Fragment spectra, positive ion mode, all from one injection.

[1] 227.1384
52.9110 | 0.022
67.0915 | 0.021
68.0499 | 0.646 "C4H6N+"
69.0703 | 0.075 "C5H9+"
70.0654 | 0.123 "C4H8N+"
72.0810 | 0.028
85.0763 | 0.022
86.0966 | 0.287 "C5H12N+"
113.0707 | 0.499 "C5H9N2O+"
114.0913 | 0.027
123.9132 | 0.024
135.0973 | 0.025
137.0000 | 0.022
153.1384 | 0.120 "C9H17N2+ (C2H2O3 lost)"
167.1183 | 0.038
181.1332 | 1.000 "C10H17N2O+ (CH2O2 lost)"
214.9545 | 0.028
227.1388 | 0.096 "C11H19N2O3+ precursor"
Likely formula C11H18N2O3 ([M+H]+, ion C11H19N2O3+). Likely class: Carboxylic acids and derivatives. Confidence 0.97. RT = 11.1 min

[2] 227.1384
55.0770 | 0.068
68.0498 | 0.615 "C4H6N+"
69.0702 | 0.060 "C5H9+"
70.0655 | 0.117 "C4H8N+"
85.8644 | 0.060
86.0966 | 0.270 "C5H12N+"
113.0707 | 0.350 "C5H9N2O+"
114.0905 | 0.062 "C6H12NO+"
149.9402 | 0.077
153.1383 | 0.169 "C9H17N2+ (C2H2O3 lost)"
176.0272 | 0.067
179.0856 | 0.078
179.1325 | 0.151
179.1424 | 0.060
181.1331 | 1.000 "C10H17N2O+ (CH2O2 lost)"
200.1879 | 0.061
224.9151 | 0.069
227.1392 | 0.140 "C11H19N2O3+ precursor"
Likely formula C11H18N2O3 ([M+H]+, ion C11H19N2O3+). Likely class: Carboxylic acids and derivatives. Confidence 0.95. RT = 11.1 min

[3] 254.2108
62.0605 | 1.000 "C2H8NO+"
67.0546 | 0.089 "C5H7+"
69.0703 | 0.037
81.0700 | 0.058 "C6H9+"
91.0542 | 0.022
95.0856 | 0.107 "C7H11+"
97.1009 | 0.028
109.1008 | 0.108 "C8H13+"
119.0852 | 0.044 "C9H11+"
133.1008 | 0.028
147.1161 | 0.021
175.1478 | 0.057 "C13H19+ (C2H9NO2 lost)"
179.1384 | 0.027
179.1467 | 0.021
193.1585 | 0.021
226.1852 | 0.026
236.2000 | 0.054 "C15H26NO+ (H2O lost)"
254.2107 | 0.254 "C15H28NO2+ precursor"
Fragments are those of a N-acylethanolamine. Mass fits NAE 13:2, C15H27NO2, as [M+H]+. RT = 11.1 min

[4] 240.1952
62.0605 | 1.000 "C2H8NO+"
67.0546 | 0.068 "C5H7+"
85.8716 | 0.070
88.0394 | 0.110 "C3H6NO2+"
95.0854 | 0.152 "C7H11+"
97.1012 | 0.102 "C7H13+"
123.9350 | 0.063
130.0398 | 0.067
144.8461 | 0.057
161.1317 | 0.091 "C12H17+ (C2H9NO2 lost)"
169.2170 | 0.065
179.0585 | 0.058
179.0854 | 0.060
179.1426 | 0.102 "C12H19O+ (C2H7NO lost)"
179.1515 | 0.097
223.1687 | 0.169 "C14H23O2+ (NH3 lost)"
225.9103 | 0.103
240.1952 | 0.325 "C14H26NO2+ precursor"
N-acylethanolamine; NAE 12:2; C14H25NO2; [M+H]+. RT = 11.1 min

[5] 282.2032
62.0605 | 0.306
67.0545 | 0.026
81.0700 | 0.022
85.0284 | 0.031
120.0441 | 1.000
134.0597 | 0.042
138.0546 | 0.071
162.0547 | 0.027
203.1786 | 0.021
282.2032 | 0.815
No annotation. RT = 11.2 min

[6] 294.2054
57.0703 | 0.035 "C4H9+"
84.0809 | 0.045 "C5H10N+"
96.0807 | 0.031 "C6H10N+"
109.0645 | 0.091 "C7H9O+"
125.0956 | 0.012
126.0911 | 0.074 "C7H12NO+"
152.0702 | 0.231 "C8H10NO2+"
168.1014 | 0.122 "C9H14NO2+"
169.1217 | 0.026 "C10H17O2+"
179.1351 | 0.019
223.1322 | 0.014 "C13H19O3+ (C4H9N lost)"
247.1690 | 0.062 "C16H23O2+ (CH5NO lost)"
248.2003 | 0.014
249.1838 | 0.023 "C16H25O2+ (CH3NO lost)"
251.2003 | 0.041 "C16H27O2+ (HNCO lost)"
276.1950 | 0.352 "C17H26NO2+ (H2O lost)"
277.1787 | 0.022 "C17H25O3+ (NH3 lost)"
294.2054 | 1.000 "C17H28NO3+ precursor"
Likely formula C17H27NO3 ([M+H]+, ion C17H28NO3+). Confidence 0.91. RT = 11.2 min

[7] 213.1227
55.0548 | 0.021
68.0499 | 0.564 "C4H6N+"
70.0655 | 0.098 "C4H8N+"
72.0811 | 0.315 "C4H10N+"
100.0756 | 0.058 "C5H10NO+"
118.0858 | 0.024
139.1227 | 0.197 "C8H15N2+ (C2H2O3 lost)"
167.1175 | 1.000 "C9H15N2O+ (CH2O2 lost)"
195.1122 | 0.020
213.1227 | 0.103 "C10H17N2O3+ precursor"
Likely formula C10H16N2O3 ([M+H]+, ion C10H17N2O3+). Confidence 0.98. RT = 11.2 min.
Possible structures for C10H16N2O3 [M+H]+ (probability): 0.14 CC(C)C(NC(=O)C1CCC=N1)C(=O)O (in silico) | 0.86 not listed

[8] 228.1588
58.0656 | 0.101 "C3H8N+"
71.0859 | 0.183 "C5H11+"
74.0239 | 0.257 "C2H4NO2+"
81.0701 | 1.000 "C6H9+"
84.0809 | 0.091 "C5H10N+"
99.0804 | 0.232 "C6H11O+"
113.0594 | 0.051 "C6H9O2+"
130.0860 | 0.787 "C6H12NO2+ (C6H10O lost)"
156.1379 | 0.039
210.1483 | 0.042 "C12H20NO2+ (H2O lost)"
228.1593 | 0.052 "C12H22NO3+ precursor"
Likely formula C12H21NO3 ([M+H]+, ion C12H22NO3+). Likely class: Carboxylic acids and derivatives. Confidence 0.85. RT = 11.2 min.
Possible structures for C12H21NO3 [M+H]+ (probability): 0.17 CC(C)CCC(=O)NC1C(=O)OC(C)C1C (in silico) | 0.83 not listed

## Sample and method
Run type: pooled QC
Method: positive ionization, MS/MS, C18 HPLC-HRMS
Project: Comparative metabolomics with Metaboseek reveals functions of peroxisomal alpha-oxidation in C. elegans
